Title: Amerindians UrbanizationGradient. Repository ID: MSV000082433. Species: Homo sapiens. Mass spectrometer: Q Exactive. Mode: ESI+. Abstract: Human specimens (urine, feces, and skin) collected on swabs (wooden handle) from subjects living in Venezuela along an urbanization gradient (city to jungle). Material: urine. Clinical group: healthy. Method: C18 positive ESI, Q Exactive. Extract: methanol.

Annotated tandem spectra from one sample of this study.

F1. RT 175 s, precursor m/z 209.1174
133.0650 [999] = C9H9O+ (C3H8O2 lost), 95.0493 [610] = C6H7O+ (C6H10O2 lost), 191.1069 [609] = C12H15O2+ (H2O lost), 163.1120 [547] = C11H15O+ (CH2O2 lost), 121.1013 [527] = C9H13+ (C3H4O3 lost), 145.1013 [519] = C11H13+ (CH2O2 + H2O lost), 109.0650 [462] = C7H9O+ (C5H8O2 lost), 149.0963 [362] = C10H13O+ (C2H4O2 lost), 173.0963 [316] = C12H13O+ (2 H2O lost), 209.1167 [299] = C12H17O3+ precursor
What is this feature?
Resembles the [M+H]+ spectrum of 8-[3-oxo-2-[(E)-pent-2-enyl]cyclopenten-1-yl]octanoic acid (CCC=CCC1=C(CCCCCCCC(=O)O)CCC1=O, m/z 293.2111); the precursor differs by -C6H12. Likely C12H16O3, observed as [M+H]+. The formula is firmer than the structure.

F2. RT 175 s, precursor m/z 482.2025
151.0756 [999] = C9H11O2+, 133.0649 [795] = C9H9O+, 177.0912 [102] = C11H13O2+, 271.1328 [88] = C17H19O3+, 152.0789 [34], 134.0682 [30]
What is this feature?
Likely formula C23H28O10 ([M+NH4]+, ion C23H32NO10+).

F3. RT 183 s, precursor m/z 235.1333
235.1332 [999] = C14H19O3+ precursor, 217.1231 [884] = C14H17O2+ (H2O lost), 207.1383 [769] = C13H19O2+ (CO lost), 179.0705 [696] = C10H11O3+ (C4H8 lost), 137.0599 [657] = C8H9O2+ (C6H10O lost), 189.1277 [580] = C13H17O+ (CH2O2 lost), 171.1171 [542] = C13H15+ (CH2O2 + H2O lost), 109.0650 [430] = C7H9O+ (C7H10O2 lost), 71.0860 [407], 175.1121 [404] = C12H15O+ (C2H4O2 lost)
What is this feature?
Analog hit: Terrecyclic Acid | C=C1C(=O)CC2C3CCC(C(=O)O)C12CC3(C)C | [M+H]+ | delta -14.0157 | -CH2. Formula C14H18O3, [M+H]+. The scaffold is a hypothesis.

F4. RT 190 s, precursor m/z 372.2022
261.1486 [999] = C16H21O3+ (C2H9NO4 lost), 318.1704 [839] = C18H24NO4+ (3 H2O lost), 85.0286 [831] = C4H5O2+, 243.1382 [758] = C16H19O2+ (C2H11NO5 lost), 215.1436 [494] = C15H19O+ (C3H11NO6 lost), 279.1590 [478] = C16H23O4+ (C2H7NO3 lost), 297.1693 [425] = C16H25O5+ (C2H5NO2 lost), 354.1915 [408] = C18H28NO6+ (H2O lost), 308.1854 [374] = C17H26NO4+ (CH2O2 + H2O lost), 225.1282 [334] = C16H17O+ (C2H13NO6 lost)
Which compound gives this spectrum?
Likely formula C18H29NO7 ([M+H]+, ion C18H30NO7+).

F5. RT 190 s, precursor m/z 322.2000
85.0286 [999] = C4H5O2+, 151.0756 [513] = C9H11O2+ (C7H18NNaO2 lost), 322.2014 [377] = C16H29NNaO4+ precursor, 161.0963 [208] = C11H13O+ (C5H16NNaO3 lost), 263.1279 [139], 247.1330 [117], 60.0813 [90] = C3H10N+, 91.0544 [72] = C7H7+, 229.1226 [45], 133.1013 [42] = C10H13+ (C6H16NNaO4 lost)
Best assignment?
The ion is C16H29NNaO4+. Another ion of the same compound would help confirm this.
